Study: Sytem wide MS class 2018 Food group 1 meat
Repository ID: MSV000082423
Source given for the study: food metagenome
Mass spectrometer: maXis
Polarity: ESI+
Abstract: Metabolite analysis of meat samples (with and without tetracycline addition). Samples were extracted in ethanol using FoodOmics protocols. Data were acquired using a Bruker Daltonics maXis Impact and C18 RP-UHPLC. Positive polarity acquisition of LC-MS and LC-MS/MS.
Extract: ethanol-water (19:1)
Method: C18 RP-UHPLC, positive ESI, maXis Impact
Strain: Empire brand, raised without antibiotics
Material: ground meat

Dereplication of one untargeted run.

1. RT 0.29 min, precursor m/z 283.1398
strong (>30%): 109.076 [C6H9N2+] 124.087 [C6H10N3+] 126.102 [C6H12N3+] 153.066 [C7H9N2O2+] 170.092 [C7H12N3O2+] 283.140 [C12H19N4O4+ (precursor)]
medium (5-30%): 95.060 [C5H7N2+] 96.068 97.075 [C5H9N2+] 110.078 114.054 [C5H8NO2+] 125.071 [C6H9N2O+] 135.055 [C7H7N2O+] 150.102 [C8H12N3+] 162.102 168.113 [C8H14N3O+] 171.094 178.097 [C9H12N3O+] 180.113 [C9H14N3O+] 197.139 [C9H17N4O+] 224.102 [C10H14N3O3+] 239.150 [C11H19N4O2+] 241.129 [C10H17N4O3+]
weak (<5%): 72.045 [C3H6NO+] 127.105 141.065 154.070 206.092
Call: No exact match. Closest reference: Anserine, Cn1cncc1CC(N=C(O)CCN)C(=O)O ([M+H]+ 241.1295), shifted by +42.0106 (+C2H2O). Likely C12H18N4O4, observed as [M+H]+. Likely change: an acetyl group added. Treat the relationship as a lead only.

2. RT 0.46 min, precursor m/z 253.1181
strong (>30%): 123.044 [C7H7O2+] 136.075 [C8H10NO+] 152.081 165.055 [C9H9O3+] 169.108
medium (5-30%): 88.112 91.055 [C7H7+] 95.059 96.068 107.059 109.076 [C6H9N2+] 119.049 [C8H7O+] 120.081 [C8H10N+] 124.087 125.071 [C6H9N2O+] 135.055 [C7H7N2O+] 137.080 147.044 [C9H7O2+] 153.081 182.082 [C9H12NO3+] 208.143
weak (<5%): 97.075 [C5H9N2+] 111.054 [C5H7N2O+] 121.066 166.058 166.088 209.149 236.140
Call: Ion C12H17N2O4+, likely [M+H]+ of C12H16N2O4; structure open. Class: Carboxylic acids and derivatives. (p = 0.95).
Chance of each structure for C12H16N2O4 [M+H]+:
CC(N)C(=O)NC(Cc1ccc(O)cc1)C(=O)O 0.23
H-Beta-Ala-Tyr-OH, NCCC(=O)NC(Cc1ccc(O)cc1)C(=O)O 0.08
CNCC(=O)NC(Cc1ccc(O)cc1)C(=O)O 0.07
none of these 0.62

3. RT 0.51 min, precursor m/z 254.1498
strong (>30%): 109.076 [C6H9N2+] 153.066 [C7H9N2O2+]
medium (5-30%): 95.060 [C5H7N2+] 96.068 110.076 124.086 [C6H10N3+] 126.102 [C6H12N3+] 135.057 170.092 [C7H12N3O2+] 208.143 [C11H18N3O+] 210.160 [C11H20N3O+] 254.149 [C12H20N3O3+ (precursor)]
weak (<5%): 84.082 86.097 91.055 97.076 [C5H9N2+] 107.059 120.082 123.053 125.071 [C6H9N2O+] 136.078 152.082 [C7H10N3O+] 154.069 160.075 177.101 178.087 [C10H12NO2+] 192.150 195.116
Call: Ion C12H20N3O3+, likely [M+H]+ of C12H19N3O3; structure open. Class: Carboxylic acids and derivatives. (p = 0.97).
Chance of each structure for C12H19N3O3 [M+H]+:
CCCCC(=O)NC(Cc1cncn1C)C(=O)O (in silico) 0.17
CC(C)CC(=O)NC(Cc1cncn1C)C(=O)O (in silico) 0.07
none of these 0.76
